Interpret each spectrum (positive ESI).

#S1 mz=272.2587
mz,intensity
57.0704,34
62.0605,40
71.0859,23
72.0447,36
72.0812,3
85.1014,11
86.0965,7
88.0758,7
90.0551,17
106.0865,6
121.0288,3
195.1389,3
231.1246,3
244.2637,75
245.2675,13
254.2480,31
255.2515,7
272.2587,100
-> [M+H]+ of NAE 14:0, C16H33NO2 (rule-based lipid annotation). tR 319 s.
Peak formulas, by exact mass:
- 57.0704 C4H9+
- 62.0605 C2H8NO+
- 71.0859 C5H11+
- 72.0447 C3H6NO+
- 85.1014 C6H13+ loss of C10H21NO2
- 88.0758 C4H10NO+ loss of C12H24O
- 90.0551 C3H8NO2+ loss of C13H26
- 106.0865 C4H12NO2+ loss of C12H22
- 244.2637 C15H34NO+ loss of CO
- 254.2480 C16H32NO+ loss of H2O
- 272.2587 precursor

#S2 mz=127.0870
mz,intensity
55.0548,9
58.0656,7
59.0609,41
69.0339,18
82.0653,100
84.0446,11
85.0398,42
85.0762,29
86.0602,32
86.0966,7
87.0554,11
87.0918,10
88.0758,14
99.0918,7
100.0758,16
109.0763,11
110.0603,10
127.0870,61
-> Ion formula C6H11N2O+; adduct and structure open. (p = 0.97). tR 322 s.
Peak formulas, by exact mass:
- 55.0548 C4H7+ loss of C2H4N2O
- 58.0656 C3H8N+ loss of C3H3NO
- 59.0609 C2H7N2+ loss of C4H4O
- 69.0339 C4H5O+ loss of C2H6N2
- 82.0653 C5H8N+ loss of CH3NO
- 84.0446 C4H6NO+ loss of C2H5N
- 85.0398 C3H5N2O+ loss of C3H6
- 85.0762 C4H9N2+ loss of C2H2O
- 86.0602 C4H8NO+ loss of C2H3N
- 87.0554 C3H7N2O+ loss of C3H4
- 88.0758 C4H10NO+ loss of C2HN
- 99.0918 C5H11N2+ loss of CO
- 100.0758 C5H10NO+ loss of HCN
- 109.0763 C6H9N2+ loss of H2O
- 110.0603 C6H8NO+ loss of NH3
- 127.0870 precursor

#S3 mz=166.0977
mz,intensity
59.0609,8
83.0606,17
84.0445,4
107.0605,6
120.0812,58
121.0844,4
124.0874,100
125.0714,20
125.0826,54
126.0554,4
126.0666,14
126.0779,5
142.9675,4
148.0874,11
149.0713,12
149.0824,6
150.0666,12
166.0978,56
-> Ion formula C8H12N3O+; adduct and structure open. (p = 0.96). tR 326 s.
Peak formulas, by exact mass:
- 59.0609 C2H7N2+ loss of C6H5NO
- 83.0606 C4H7N2+ loss of C4H5NO
- 84.0445 C4H6NO+ loss of C4H6N2
- 107.0605 C6H7N2+ loss of C2H5NO
- 124.0874 C6H10N3+ loss of C2H2O
- 125.0714 C6H9N2O+ loss of C2H3N
- 126.0666 C5H8N3O+ loss of C3H4
- 148.0874 C8H10N3+ loss of H2O
- 149.0713 C8H9N2O+ loss of NH3
- 150.0666 C7H8N3O+ loss of CH4
- 166.0978 precursor

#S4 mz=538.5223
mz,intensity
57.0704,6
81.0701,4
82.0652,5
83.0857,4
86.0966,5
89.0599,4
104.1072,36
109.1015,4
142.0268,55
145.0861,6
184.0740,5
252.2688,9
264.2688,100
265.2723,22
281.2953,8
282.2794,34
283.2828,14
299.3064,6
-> Fragments are those of a ceramide. Mass fits Cer 18:1;O2/16:0, C34H67NO3, as [M+H]+. tR 327 s.
Peak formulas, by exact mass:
- 57.0704 C4H9+
- 81.0701 C6H9+
- 82.0652 C5H8N+
- 109.1015 C8H13+
- 145.0861 C7H13O3+
- 252.2688 C17H34N+
- 264.2688 C18H34N+
- 282.2794 C18H36NO+

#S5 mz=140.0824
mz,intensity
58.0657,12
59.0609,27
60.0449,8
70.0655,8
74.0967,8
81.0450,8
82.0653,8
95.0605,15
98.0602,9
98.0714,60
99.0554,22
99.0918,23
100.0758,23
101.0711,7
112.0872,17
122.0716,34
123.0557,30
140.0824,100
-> Ion formula C6H10N3O+; adduct and structure open. (p = 0.93). tR 332 s.
Peak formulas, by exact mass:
- 58.0657 C3H8N+ loss of C3H2N2O
- 59.0609 C2H7N2+ loss of C4H3NO
- 60.0449 C2H6NO+ loss of C4H4N2
- 70.0655 C4H8N+ loss of C2H2N2O
- 81.0450 C4H5N2+ loss of C2H5NO
- 82.0653 C5H8N+ loss of CH2N2O
- 95.0605 C5H7N2+ loss of CH3NO
- 98.0602 C5H8NO+ loss of CH2N2
- 98.0714 C4H8N3+ loss of C2H2O
- 99.0554 C4H7N2O+ loss of C2H3N
- 100.0758 C5H10NO+ loss of CN2
- 101.0711 C4H9N2O+ loss of C2HN
- 112.0872 C5H10N3+ loss of CO
- 122.0716 C6H8N3+ loss of H2O
- 123.0557 C6H7N2O+ loss of NH3
- 140.0824 precursor

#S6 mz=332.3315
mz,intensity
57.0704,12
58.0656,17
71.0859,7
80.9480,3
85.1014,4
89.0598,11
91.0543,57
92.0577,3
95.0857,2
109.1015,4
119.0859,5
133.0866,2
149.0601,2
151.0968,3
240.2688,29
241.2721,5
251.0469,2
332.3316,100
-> Benzyl-dimethyl-tetradecylammonium, CCCCCCCCCCCCCC[N+](C)(C)Cc1ccccc1 or a close isomer (C23H42N, [M]+). (p = 0.94). tR 332 s.
Peak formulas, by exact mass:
- 57.0704 C4H9+
- 58.0656 C3H8N+
- 71.0859 C5H11+
- 85.1014 C6H13+
- 91.0543 C7H7+
- 109.1015 C8H13+
- 119.0859 C9H11+
- 240.2688 C16H34N+ loss of C7H8
- 332.3316 precursor
Ranked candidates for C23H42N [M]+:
- Benzyl-dimethyl-tetradecylammonium, CCCCCCCCCCCCCC[N+](C)(C)Cc1ccccc1 (0.94)
- not listed (0.06)

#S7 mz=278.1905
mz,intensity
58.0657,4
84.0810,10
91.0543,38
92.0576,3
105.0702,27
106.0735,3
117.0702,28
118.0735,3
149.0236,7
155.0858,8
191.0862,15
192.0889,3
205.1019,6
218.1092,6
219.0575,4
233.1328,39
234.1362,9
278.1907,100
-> Ion formula C20H24N+; adduct and structure open. (p = 1.00). tR 336 s.
Peak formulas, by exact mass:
- 58.0657 C3H8N+
- 84.0810 C5H10N+ loss of C15H14
- 91.0543 C7H7+ loss of C13H17N
- 105.0702 C8H9+ loss of C12H15N
- 117.0702 C9H9+ loss of C11H15N
- 155.0858 C12H11+ loss of C8H13N
- 191.0862 C15H11+ loss of C5H13N
- 205.1019 C16H13+ loss of C4H11N
- 218.1092 C17H14+•
- 233.1328 C18H17+ loss of C2H7N
- 278.1907 precursor

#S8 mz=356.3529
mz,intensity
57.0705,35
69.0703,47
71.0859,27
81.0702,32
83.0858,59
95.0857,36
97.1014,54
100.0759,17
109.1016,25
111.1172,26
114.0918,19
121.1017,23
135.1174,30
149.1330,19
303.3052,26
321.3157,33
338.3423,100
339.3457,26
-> Ion C22H46NO2+, likely [M+H]+ of C22H45NO2; structure open. (p = 0.93). tR 338 s.
Peak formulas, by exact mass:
- 57.0705 C4H9+
- 69.0703 C5H9+
- 71.0859 C5H11+
- 81.0702 C6H9+
- 83.0858 C6H11+
- 95.0857 C7H11+
- 97.1014 C7H13+
- 100.0759 C5H10NO+
- 109.1016 C8H13+
- 111.1172 C8H15+
- 114.0918 C6H12NO+
- 121.1017 C9H13+
- 135.1174 C10H15+
- 149.1330 C11H17+
- 303.3052 C22H39+ loss of 2 H2O + NH3
- 321.3157 C22H41O+ loss of H2O + NH3
- 338.3423 C22H44NO+ loss of H2O

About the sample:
Instrument: Q-Exactive
Run details: run type: blank
Data set: assorted dataset
